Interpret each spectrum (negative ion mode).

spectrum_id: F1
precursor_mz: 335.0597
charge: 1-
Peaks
(79.9578, 2)
(93.0338, 3)
(119.0514, 3)
(121.0298, 100) (C7H5O2-)
(122.0336, 6)
(183.0125, 2)
(200.9854, 1)
(255.1031, 51) (C16H15O3- (loss of SO3))
(256.1063, 10)
(257.1121, 1)
(335.0594, 40) (C16H15O6S- (precursor))
//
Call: C16H15O6S-; most likely C16H16O6S as [M-H]-. No structure assigned. Observed at 7.6 min. CE 15.
Candidates for C16H16O6S [M-H]-, with the chance of each: COc1ccc(C2COc3cc(OS(=O)(=O)O)ccc3C2)cc1 (in silico) 0.08; COc1ccc(C2CCc3ccc(OS(=O)(=O)O)cc3O2)cc1 (in silico) 0.06; none of these 0.86

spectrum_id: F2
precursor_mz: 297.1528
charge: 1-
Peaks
(119.0504, 13) (C8H7O- (loss of C8H18O2S))
(120.0521, 1)
(170.0044, 2)
(183.0120, 100) (C8H7O3S- (loss of C8H18))
(184.0163, 10)
(185.0096, 4)
(197.0287, 2)
(297.1528, 78) (C16H25O3S- (precursor))
//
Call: C16H25O3S-; most likely C16H26O3S as [M-H]-. No structure assigned. Class: Benzene and substituted derivatives. Observed at 8.2 min. CE 15.
Candidates for C16H26O3S [M-H]-, with the chance of each: 4-decan-3-ylbenzenesulfonic acid, CCCCCCCC(CC)c1ccc(S(=O)(=O)O)cc1 0.19; 4-decan-2-ylbenzenesulfonic acid, CCCCCCCCC(C)c1ccc(S(=O)(=O)O)cc1 0.07; 4-decylbenzenesulfonic acid, CCCCCCCCCCc1ccc(S(=O)(=O)O)cc1 0.05; 4-decan-5-ylbenzenesulfonic acid, CCCCCC(CCCC)c1ccc(S(=O)(=O)O)cc1 0.04; C10-LAS, CCCCCCC(CCC)c1ccc(S(=O)(=O)O)cc1 0.04; none of these 0.61

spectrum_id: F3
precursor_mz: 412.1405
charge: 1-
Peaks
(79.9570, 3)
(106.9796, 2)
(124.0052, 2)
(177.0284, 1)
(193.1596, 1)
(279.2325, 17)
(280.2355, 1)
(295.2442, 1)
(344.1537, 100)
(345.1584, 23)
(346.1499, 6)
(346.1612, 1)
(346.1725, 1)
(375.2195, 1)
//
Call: C17H27NNaO7S-; most likely C16H27NO5S as [M-H+HCOONa]-. No structure assigned. Another ion of the same compound would help confirm this. Observed at 8.2 min. CE 15.

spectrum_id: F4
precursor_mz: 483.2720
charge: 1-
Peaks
(78.9587, 5) (O3P-)
(116.9253, 5)
(116.9293, 7)
(118.9319, 4)
(137.0212, 3)
(147.0445, 2)
(152.9961, 7) (C3H6O5P-)
(177.1284, 3)
(201.9864, 2)
(240.2124, 2)
(255.2327, 100) (C16H31O2-)
(256.2351, 12)
(279.2261, 5)
(279.2314, 3)
(279.2421, 3)
(297.1599, 3)
(315.2598, 3)
(333.2722, 3)
(344.1443, 4)
(344.1530, 14)
(396.1165, 3)
(483.2755, 17) (C22H44O9P- (precursor))
//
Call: [M-H]- of LPG 16:0, C22H45O9P (rule-based lipid annotation). Observed at 8.2 min. CE 15.

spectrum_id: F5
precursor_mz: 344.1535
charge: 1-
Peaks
(79.9569, 3)
(106.9806, 3) (C2H3O3S-)
(124.0075, 3) (C2H6NO3S-)
(177.1276, 1) (C12H17O- (loss of C4H9NO4S))
(193.1596, 3) (C13H21O- (loss of C3H5NO4S))
(287.0834, 1)
(344.1537, 100) (C16H26NO5S- (precursor))
//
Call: C16H26NO5S-; most likely C16H27NO5S as [M-H]-. No structure assigned. Observed at 8.3 min. CE 15.

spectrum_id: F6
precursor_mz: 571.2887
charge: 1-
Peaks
(78.9590, 7) (O3P-)
(96.9696, 6) (H2O4P-)
(152.9960, 29) (C3H6O5P-)
(196.0420, 3)
(223.0016, 3)
(231.1064, 2)
(241.0129, 24)
(242.0187, 3)
(243.0156, 2)
(255.2326, 100) (C16H31O2-)
(255.7292, 2)
(256.2371, 22)
(264.9896, 3)
(279.2321, 7)
(297.1557, 2)
(315.0464, 8) (C9H16O10P-)
(316.0466, 2)
(326.6688, 2)
(327.1236, 3)
(375.0125, 2)
(391.2251, 5) (C19H36O6P- (loss of C6H12O6))
(571.2876, 72) (C25H48O12P- (precursor))
//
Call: LPI 16:0, C25H49O12P, [M-H]-; lysophosphatidylinositol by its class-specific fragments. Observed at 8.4 min. CE 15.

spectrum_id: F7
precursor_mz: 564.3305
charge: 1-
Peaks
(146.9408, 3)
(224.0700, 6)
(226.7587, 8)
(236.8734, 4)
(242.0834, 3)
(247.1342, 4)
(250.0748, 4)
(273.0714, 4)
(277.0896, 4)
(279.2335, 100) (C18H31O2-)
(280.2353, 27)
(281.2383, 3)
(374.0912, 3)
(380.2174, 3)
(390.9863, 4)
(419.1925, 6)
(438.8282, 4)
(451.6568, 3)
(480.5232, 5)
(504.3098, 84) (C25H47NO7P- (loss of C2H4O2))
(505.3191, 10)
(514.1494, 4)
//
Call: Level 3: LPC 18:2 | C26H50NO7P | [M+HCOO]-. Observed at 8.5 min. CE 15.

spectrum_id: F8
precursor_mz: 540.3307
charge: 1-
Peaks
(133.0669, 3)
(133.9318, 4)
(220.2331, 4)
(224.0690, 10) (C7H15NO5P-)
(226.0197, 4)
(254.9133, 2)
(255.2333, 100) (C16H31O2-)
(256.2352, 34)
(285.0355, 5)
(285.0703, 3)
(289.0548, 3)
(322.8857, 3)
(326.1554, 3)
(330.8389, 3)
(339.2035, 2)
(432.1765, 3)
(433.1096, 5)
(451.1187, 5)
(480.3105, 44) (C23H47NO7P- (loss of C2H4O2))
(481.3055, 6)
(481.3128, 14)
(504.3708, 4)
//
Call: Level 3: LPC 16:0 | C24H50NO7P | [M+HCOO]-. Observed at 8.7 min. CE 15.

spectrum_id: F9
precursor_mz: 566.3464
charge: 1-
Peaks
(144.0010, 19)
(203.1418, 16)
(212.9995, 22)
(219.0303, 30) (C11H7O5-)
(275.8458, 17)
(277.0926, 22)
(278.9999, 29)
(281.2471, 100) (C18H33O2-)
(282.2509, 51)
(283.2650, 36) (C18H35O2-)
(313.0360, 31)
(327.2404, 25)
(341.1400, 21) (C13H26O8P-)
(390.9868, 40)
(405.2747, 44) (C21H42O5P- (loss of C6H11NO4))
(431.2124, 19)
(440.7778, 37)
(455.2172, 16)
(489.0673, 21)
(506.3261, 59) (C25H49NO7P- (loss of C2H4O2))
(507.3257, 23)
(535.4269, 15)
//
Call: Fragments are those of a lysophosphatidylcholine. Mass fits LPC 18:1, C26H52NO7P, as [M+HCOO]-. Observed at 8.9 min. CE 15.

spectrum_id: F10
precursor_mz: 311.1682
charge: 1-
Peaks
(119.0503, 14) (C8H7O- (loss of C9H20O2S))
(120.0535, 1)
(170.0036, 3)
(183.0118, 100) (C8H7O3S- (loss of C9H20))
(184.0148, 8)
(185.0075, 5)
(197.0259, 1)
(205.1603, 1)
(225.0600, 2)
(239.0751, 1)
(274.8099, 1)
(311.1680, 84) (C17H27O3S- (precursor))
//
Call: C17H27O3S-; most likely C17H28O3S as [M-H]-. No structure assigned. Class: Benzene and substituted derivatives. Observed at 9.2 min. CE 15.
Candidates for C17H28O3S [M-H]-, with the chance of each: 4-undecan-3-ylbenzenesulfonic acid, CCCCCCCCC(CC)c1ccc(S(=O)(=O)O)cc1 0.13; 4-undecan-6-ylbenzenesulfonic acid, CCCCCC(CCCCC)c1ccc(S(=O)(=O)O)cc1 0.11; C11-LAS, CCCCCCC(CCCC)c1ccc(S(=O)(=O)O)cc1 0.07; 4-undecan-2-ylbenzenesulfonic acid, CCCCCCCCCC(C)c1ccc(S(=O)(=O)O)cc1 0.07; none of these 0.62

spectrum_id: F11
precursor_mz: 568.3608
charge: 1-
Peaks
(78.9587, 15) (O3P-)
(114.1143, 5)
(116.9273, 5)
(151.0426, 5)
(152.9959, 26) (C3H6O5P-)
(168.0433, 5) (C4H11NO4P-)
(194.0571, 6) (C6H13NO4P-)
(224.0681, 15) (C7H15NO5P-)
(241.0130, 19)
(255.2323, 68) (C16H31O2-)
(283.2625, 100) (C18H35O2-)
(283.2678, 81)
(284.2667, 54)
(285.2717, 7)
(315.0463, 6)
(370.0366, 5)
(391.2288, 4) (C19H36O6P- (loss of C8H19NO3))
(482.8140, 6)
(508.3384, 61) (C25H51NO7P- (loss of C2H4O2))
(509.3455, 32)
(509.4787, 5)
(510.3510, 11)
//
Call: Fragments are those of a lysophosphatidylcholine. Mass fits LPC 18:0, C26H54NO7P, as [M+HCOO]-. Observed at 9.2 min. CE 15.

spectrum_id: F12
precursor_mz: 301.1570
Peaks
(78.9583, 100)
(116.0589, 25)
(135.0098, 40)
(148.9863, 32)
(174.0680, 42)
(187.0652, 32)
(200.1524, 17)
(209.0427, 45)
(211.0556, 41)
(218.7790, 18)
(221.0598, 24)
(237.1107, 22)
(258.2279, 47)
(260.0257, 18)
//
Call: No annotation. Observed at 9.2 min. CE 15.

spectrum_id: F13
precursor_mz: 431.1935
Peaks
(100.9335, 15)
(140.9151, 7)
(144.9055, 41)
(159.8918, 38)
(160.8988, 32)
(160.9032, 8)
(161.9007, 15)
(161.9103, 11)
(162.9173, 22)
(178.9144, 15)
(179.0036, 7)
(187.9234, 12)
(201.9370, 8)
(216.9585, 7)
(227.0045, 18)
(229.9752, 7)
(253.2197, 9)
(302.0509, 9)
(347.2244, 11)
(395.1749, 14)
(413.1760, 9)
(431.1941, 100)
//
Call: No annotation. Observed at 9.7 min. CE 15.

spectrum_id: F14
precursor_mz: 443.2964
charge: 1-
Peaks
(311.1688, 1)
(369.2238, 1)
(409.2565, 2) (C30H33O- (loss of CH6O))
(413.2473, 1) (C29H33O2- (loss of C2H6))
(425.2861, 7) (C31H37O- (loss of H2O))
(426.2891, 2)
(427.2653, 14) (C30H35O2- (loss of CH4))
(428.2693, 5)
(429.2647, 1)
(429.2740, 1)
(443.2966, 100) (C31H39O2- (precursor))
//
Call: C31H39O2-; most likely C31H40O2 as [M-H]-. No structure assigned. Observed at 9.9 min. CE 15.
Candidates for C31H40O2 [M-H]-, with the chance of each: Cc1cc(-c2cc(C(C)(C)C)cc(C(C)(C)C)c2)c(O)c(-c2cc(C(C)(C)C)ccc2O)c1 0.13; none of these 0.87

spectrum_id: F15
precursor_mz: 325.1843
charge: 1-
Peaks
(58.0572, 1)
(116.9271, 1)
(119.0505, 10) (C8H7O-)
(170.0052, 1)
(183.0121, 86) (C8H7O3S- (loss of C10H22))
(184.0153, 10)
(184.0215, 2)
(185.0082, 6)
(197.0293, 4) (C9H9O3S- (loss of C9H20))
(198.0368, 1)
(225.0598, 1)
(226.0612, 1)
(243.0478, 1)
(261.2212, 2)
(299.2558, 1)
(299.8423, 1)
(325.1846, 100) (C18H29O3S- (precursor))
//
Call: C18H29O3S-; most likely C18H30O3S as [M-H]-. No structure assigned. Class: Benzene and substituted derivatives. Observed at 12.2 min. CE 15.
Candidates for C18H30O3S [M-H]-, with the chance of each: 4-dodecan-6-ylbenzenesulfonic acid, CCCCCCC(CCCCC)c1ccc(S(=O)(=O)O)cc1 0.24; 4-dodecan-3-ylbenzenesulfonic acid, CCCCCCCCCC(CC)c1ccc(S(=O)(=O)O)cc1 0.13; 4-dodecan-5-ylbenzenesulfonic acid, CCCCCCCC(CCCC)c1ccc(S(=O)(=O)O)cc1 0.11; Dodecylbenzenesulfonic acid, CCCCCCCCCCCCc1ccc(S(=O)(=O)O)cc1 0.05; 4-dodecan-4-ylbenzenesulfonic acid, CCCCCCCCC(CCC)c1ccc(S(=O)(=O)O)cc1 0.04; none of these 0.43

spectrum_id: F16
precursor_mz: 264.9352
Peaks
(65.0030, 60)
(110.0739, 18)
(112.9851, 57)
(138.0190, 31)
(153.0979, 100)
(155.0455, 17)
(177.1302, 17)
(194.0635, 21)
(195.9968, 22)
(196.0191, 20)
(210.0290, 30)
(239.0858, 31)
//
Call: Unknown. Observed at 12.4 min. CE 15.

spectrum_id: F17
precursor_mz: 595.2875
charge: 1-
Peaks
(78.9575, 5)
(103.9743, 4)
(130.9668, 2)
(132.0139, 5)
(145.9200, 3)
(152.9951, 31) (C3H6O5P-)
(153.9993, 1)
(156.9291, 5)
(174.9565, 2)
(223.0007, 2)
(241.0106, 25) (C6H10O8P-)
(242.0138, 2)
(279.2325, 79) (C18H31O2-)
(280.2360, 11)
(281.2487, 9) (C18H33O2-)
(315.0474, 19)
(415.2230, 3) (C21H36O6P- (loss of C6H12O6))
(417.2414, 2)
(442.5022, 2)
(529.0187, 2)
(532.3690, 2)
(595.2875, 100) (C27H48O12P- (precursor))
//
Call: lysophosphatidylinositol; LPI 18:2; C27H49O12P; [M-H]-. Observed at 13.5 min. CE 15.

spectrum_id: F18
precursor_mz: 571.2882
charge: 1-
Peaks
(96.9587, 4)
(120.9348, 4)
(129.1010, 4)
(152.9937, 14)
(152.9991, 9)
(153.9966, 4)
(154.0013, 4)
(241.0097, 16)
(255.2332, 100) (C16H31O2-)
(256.2302, 8)
(300.0224, 5)
(315.0458, 4)
(322.8094, 4)
(350.1546, 6)
(390.0466, 4)
(391.2257, 4)
(414.7561, 5)
(436.5253, 4)
(488.7028, 7)
(517.8515, 6)
(541.1409, 7)
(571.2841, 82) (C25H48O12P- (precursor))
//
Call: LPI 16:0, C25H49O12P, [M-H]-; lysophosphatidylinositol by its class-specific fragments. Observed at 13.5 min. CE 15.

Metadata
MS platform: Waters SYNAPT G2-S
